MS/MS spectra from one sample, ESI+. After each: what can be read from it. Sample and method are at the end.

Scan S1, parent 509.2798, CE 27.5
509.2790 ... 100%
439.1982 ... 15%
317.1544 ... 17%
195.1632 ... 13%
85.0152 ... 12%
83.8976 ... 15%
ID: No annotation.

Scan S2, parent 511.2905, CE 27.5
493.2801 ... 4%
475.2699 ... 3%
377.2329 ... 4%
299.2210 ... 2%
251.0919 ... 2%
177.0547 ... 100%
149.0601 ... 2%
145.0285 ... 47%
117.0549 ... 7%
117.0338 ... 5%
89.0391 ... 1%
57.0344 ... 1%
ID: Fragment formulas: 177.0547 C10H9O3+, 145.0285 C9H5O2+, 117.0549 C5H9O3+, 117.0338 C8H5O+. Ion formula probably C27H43O9+. Confidence 0.81.

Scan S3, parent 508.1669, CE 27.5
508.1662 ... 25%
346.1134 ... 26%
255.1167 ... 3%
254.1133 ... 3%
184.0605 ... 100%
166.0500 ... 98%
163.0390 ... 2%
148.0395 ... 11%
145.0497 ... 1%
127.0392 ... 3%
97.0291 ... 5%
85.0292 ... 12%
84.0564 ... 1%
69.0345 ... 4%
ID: The ion is C20H30NO14+. Confidence 0.99.

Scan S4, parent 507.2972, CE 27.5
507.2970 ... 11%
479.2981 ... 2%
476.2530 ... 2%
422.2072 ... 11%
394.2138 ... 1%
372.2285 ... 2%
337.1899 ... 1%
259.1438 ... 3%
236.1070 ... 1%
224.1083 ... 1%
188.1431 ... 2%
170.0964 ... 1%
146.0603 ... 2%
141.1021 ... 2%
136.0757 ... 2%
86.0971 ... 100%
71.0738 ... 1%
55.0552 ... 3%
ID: Fragment formulas: 422.2072 C24H28N3O4+, 86.0971 C5H12N+. C29H39N4O4+; most likely C29H38N4O4 as [M+H]+. No structure assigned. Class: Carboxylic acids and derivatives. Confidence 0.94.

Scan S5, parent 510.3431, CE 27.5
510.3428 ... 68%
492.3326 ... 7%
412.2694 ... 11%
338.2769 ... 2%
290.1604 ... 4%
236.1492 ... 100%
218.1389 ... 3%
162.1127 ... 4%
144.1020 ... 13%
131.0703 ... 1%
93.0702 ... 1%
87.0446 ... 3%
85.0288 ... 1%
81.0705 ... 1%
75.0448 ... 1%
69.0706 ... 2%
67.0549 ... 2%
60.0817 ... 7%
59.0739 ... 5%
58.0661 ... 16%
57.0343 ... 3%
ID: The ion is C28H48NO7+. Confidence 0.96.

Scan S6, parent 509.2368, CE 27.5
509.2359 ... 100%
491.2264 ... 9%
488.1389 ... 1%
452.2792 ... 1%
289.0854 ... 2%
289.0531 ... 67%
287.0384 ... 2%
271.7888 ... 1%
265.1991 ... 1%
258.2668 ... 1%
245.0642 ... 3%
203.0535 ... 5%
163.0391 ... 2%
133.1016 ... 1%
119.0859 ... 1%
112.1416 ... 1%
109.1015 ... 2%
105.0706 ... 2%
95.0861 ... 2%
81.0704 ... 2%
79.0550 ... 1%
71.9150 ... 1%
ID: C24H38NaO10+; most likely C24H38O10 as [M+Na]+. No structure assigned. Confidence 0.95.

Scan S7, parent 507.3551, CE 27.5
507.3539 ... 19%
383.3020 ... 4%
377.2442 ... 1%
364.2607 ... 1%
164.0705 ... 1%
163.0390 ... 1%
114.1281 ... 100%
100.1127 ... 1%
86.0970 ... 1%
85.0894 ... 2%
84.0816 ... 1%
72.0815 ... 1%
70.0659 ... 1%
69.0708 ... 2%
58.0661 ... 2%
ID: No annotation.

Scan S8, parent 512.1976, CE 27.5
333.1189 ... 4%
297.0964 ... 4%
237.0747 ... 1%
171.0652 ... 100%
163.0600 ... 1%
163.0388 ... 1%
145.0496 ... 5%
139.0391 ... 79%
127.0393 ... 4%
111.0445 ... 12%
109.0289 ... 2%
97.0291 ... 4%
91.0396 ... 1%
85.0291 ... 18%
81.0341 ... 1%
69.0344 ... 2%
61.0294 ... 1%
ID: C20H34NO14+; most likely C20H30O14 as [M+NH4]+. No structure assigned. Class: Organooxygen compounds. Confidence 1.00.

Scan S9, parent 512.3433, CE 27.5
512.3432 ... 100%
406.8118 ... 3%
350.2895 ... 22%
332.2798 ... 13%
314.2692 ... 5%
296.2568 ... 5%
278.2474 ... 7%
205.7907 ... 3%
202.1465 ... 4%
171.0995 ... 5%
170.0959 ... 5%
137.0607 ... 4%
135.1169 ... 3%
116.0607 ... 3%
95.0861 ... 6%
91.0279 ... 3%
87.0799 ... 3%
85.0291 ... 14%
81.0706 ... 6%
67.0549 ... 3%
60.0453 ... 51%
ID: C24H50NO10+; most likely C24H49NO10 as [M+H]+. No structure assigned. Confidence 0.94.

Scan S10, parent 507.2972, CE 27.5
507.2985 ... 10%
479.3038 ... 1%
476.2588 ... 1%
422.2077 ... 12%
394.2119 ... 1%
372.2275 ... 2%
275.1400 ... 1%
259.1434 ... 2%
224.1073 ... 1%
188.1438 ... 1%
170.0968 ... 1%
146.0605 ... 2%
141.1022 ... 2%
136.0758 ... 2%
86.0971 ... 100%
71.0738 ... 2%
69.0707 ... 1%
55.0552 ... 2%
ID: C29H39N4O4+; most likely C29H38N4O4 as [M+H]+. No structure assigned. Class: Carboxylic acids and derivatives. Confidence 0.94.

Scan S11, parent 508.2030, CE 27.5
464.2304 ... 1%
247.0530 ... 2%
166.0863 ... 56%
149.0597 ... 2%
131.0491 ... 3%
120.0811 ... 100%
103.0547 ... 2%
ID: Formula only (level 4): ion C21H34NO13+; adduct uncertain.

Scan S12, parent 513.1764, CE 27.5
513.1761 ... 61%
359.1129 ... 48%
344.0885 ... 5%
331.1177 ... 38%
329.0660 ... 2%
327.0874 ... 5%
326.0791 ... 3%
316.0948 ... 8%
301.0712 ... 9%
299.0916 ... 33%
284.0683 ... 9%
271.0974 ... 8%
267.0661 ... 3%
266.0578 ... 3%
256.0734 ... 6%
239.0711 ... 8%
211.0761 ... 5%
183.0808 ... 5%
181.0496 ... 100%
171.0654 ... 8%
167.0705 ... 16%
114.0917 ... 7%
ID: Main product ions: 359.1129 C19H19O7+, 181.0496 C9H9O4+. Ion formula probably C27H29O10+. Confidence 0.60.

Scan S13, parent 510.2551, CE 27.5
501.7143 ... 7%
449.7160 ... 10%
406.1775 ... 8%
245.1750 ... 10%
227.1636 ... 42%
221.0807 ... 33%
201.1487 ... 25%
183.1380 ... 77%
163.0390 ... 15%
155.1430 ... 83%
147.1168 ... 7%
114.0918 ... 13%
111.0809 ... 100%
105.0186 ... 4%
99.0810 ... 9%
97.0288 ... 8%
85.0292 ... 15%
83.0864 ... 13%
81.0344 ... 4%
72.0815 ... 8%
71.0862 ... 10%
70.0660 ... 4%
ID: C22H40NO12+; most likely C22H36O12 as [M+NH4]+. No structure assigned. Confidence 0.96.

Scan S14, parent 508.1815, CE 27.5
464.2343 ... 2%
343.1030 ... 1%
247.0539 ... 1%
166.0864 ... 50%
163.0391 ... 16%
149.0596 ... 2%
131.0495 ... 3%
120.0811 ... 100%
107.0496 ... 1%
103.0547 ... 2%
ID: The ion is C24H30NO11+. Class: Carboxylic acids and derivatives. Confidence 0.99.

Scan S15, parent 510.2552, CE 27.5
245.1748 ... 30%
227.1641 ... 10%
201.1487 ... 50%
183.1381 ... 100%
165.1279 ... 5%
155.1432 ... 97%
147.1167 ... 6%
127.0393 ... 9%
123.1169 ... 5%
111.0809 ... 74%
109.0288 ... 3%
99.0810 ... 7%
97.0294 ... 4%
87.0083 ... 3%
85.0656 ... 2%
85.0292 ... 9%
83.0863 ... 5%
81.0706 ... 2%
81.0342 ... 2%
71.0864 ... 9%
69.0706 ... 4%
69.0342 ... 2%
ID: C22H40NO12+; most likely C22H36O12 as [M+NH4]+. No structure assigned. Confidence 0.98.

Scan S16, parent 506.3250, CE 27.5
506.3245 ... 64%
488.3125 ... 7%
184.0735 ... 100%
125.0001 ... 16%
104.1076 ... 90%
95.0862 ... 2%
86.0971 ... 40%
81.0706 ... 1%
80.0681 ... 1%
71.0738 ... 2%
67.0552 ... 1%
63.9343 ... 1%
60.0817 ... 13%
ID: Fragment formulas: 184.0735 C5H15NO4P+, 125.0001 C2H6O4P+, 104.1076 C5H14NO+, 86.0971 C5H12N+, 60.0817 C3H10N+. lysophosphatidylcholine; LPC 17:2; C25H48NO7P; [M+H]+. The chain is known only by its carbons and double bonds.

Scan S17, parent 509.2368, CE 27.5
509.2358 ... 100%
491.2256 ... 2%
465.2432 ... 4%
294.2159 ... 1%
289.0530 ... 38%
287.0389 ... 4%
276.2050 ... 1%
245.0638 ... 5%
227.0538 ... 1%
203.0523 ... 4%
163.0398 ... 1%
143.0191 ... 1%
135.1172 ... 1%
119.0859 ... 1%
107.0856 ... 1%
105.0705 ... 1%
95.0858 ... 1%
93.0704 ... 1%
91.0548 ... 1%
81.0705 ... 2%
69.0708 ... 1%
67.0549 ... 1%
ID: C24H38NaO10+; most likely C24H38O10 as [M+Na]+. No structure assigned. Confidence 0.96.

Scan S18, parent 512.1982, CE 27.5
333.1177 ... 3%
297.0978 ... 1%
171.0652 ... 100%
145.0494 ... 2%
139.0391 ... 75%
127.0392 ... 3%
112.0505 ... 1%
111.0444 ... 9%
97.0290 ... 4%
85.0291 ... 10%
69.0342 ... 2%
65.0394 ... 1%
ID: C20H34NO14+; most likely C20H30O14 as [M+NH4]+. No structure assigned. Class: Organooxygen compounds. Confidence 1.00.

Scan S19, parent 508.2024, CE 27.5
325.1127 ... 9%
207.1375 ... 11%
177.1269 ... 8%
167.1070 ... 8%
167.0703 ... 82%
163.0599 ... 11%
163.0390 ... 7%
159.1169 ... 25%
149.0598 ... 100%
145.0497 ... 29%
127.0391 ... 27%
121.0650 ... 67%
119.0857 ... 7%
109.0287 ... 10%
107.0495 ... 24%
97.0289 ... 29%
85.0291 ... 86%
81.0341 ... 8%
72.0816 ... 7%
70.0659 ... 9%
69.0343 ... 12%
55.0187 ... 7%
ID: The ion is C21H34NO13+. Confidence 1.00.

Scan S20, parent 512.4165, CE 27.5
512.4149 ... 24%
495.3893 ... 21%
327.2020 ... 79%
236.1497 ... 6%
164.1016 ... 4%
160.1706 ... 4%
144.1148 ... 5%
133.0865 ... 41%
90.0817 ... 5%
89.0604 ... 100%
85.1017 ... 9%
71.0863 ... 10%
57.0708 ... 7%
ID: C26H58NO8+; most likely C26H54O8 as [M+NH4]+. No structure assigned. Class: Organooxygen compounds. Confidence 0.92.
Chance of each structure for C26H54O8 [M+NH4]+: Dodecylheptaglycol, CCCCCCCCCCCCOCCOCCOCCOCCOCCOCCOCCO, p=0.30 | CCCCCCCCCCC(C)OCCOCCOCCOCCOCCOCCOCCO (in silico), p=0.05 | not listed, p=0.65

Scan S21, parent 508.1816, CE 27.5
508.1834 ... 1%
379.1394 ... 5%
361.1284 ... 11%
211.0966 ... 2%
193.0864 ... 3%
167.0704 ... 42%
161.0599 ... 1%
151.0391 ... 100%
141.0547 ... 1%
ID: Best formula C24H26O11 as [M+NH4]+; not identified further.

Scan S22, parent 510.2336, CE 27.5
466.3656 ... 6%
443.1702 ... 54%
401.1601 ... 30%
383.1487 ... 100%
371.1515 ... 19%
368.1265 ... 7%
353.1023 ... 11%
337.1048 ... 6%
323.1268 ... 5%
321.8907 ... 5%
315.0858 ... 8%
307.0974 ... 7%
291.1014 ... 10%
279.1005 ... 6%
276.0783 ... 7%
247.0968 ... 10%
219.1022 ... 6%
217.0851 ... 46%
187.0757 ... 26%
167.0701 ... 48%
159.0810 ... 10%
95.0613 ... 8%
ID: Not annotated.

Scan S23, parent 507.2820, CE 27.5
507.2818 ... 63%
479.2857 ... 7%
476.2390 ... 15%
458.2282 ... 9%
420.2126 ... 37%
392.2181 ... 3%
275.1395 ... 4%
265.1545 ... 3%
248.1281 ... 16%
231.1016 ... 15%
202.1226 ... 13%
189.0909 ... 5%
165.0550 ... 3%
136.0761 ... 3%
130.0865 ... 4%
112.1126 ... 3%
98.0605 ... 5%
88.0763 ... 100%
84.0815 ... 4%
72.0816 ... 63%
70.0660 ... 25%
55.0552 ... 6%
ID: No annotation.

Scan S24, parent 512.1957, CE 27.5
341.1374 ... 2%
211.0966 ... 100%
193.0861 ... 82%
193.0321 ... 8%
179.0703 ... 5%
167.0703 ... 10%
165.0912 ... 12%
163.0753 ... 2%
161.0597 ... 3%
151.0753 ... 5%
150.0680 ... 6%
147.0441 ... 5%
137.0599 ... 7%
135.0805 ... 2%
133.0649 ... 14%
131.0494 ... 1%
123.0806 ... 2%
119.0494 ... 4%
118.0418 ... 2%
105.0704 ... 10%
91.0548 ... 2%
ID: Peaks explained: 211.0966 C11H15O4+, 193.0861 C11H13O3+. The ion is C24H34NO9S+. Confidence 0.93.

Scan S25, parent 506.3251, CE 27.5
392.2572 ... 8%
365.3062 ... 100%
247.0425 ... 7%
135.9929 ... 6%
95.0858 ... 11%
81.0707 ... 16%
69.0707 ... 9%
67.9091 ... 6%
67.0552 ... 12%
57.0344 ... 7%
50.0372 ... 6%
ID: Main product ions: 392.2572 C19H39NO5P+, 365.3062 C23H41O3+, 95.0858 C7H11+, 81.0707 C6H9+, 69.0707 C5H9+, 67.0552 C5H7+. Fragments are those of a lysophosphatidylethanolamine. Mass fits LPE 20:2, C25H48NO7P, as [M+H]+.

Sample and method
Species named by the depositors: Selaginella moellendorffii
Instrument: Q Exactive
Data set: Reference metabolome of Selaginella moellendorffii, several tissues, redundant spectra removed
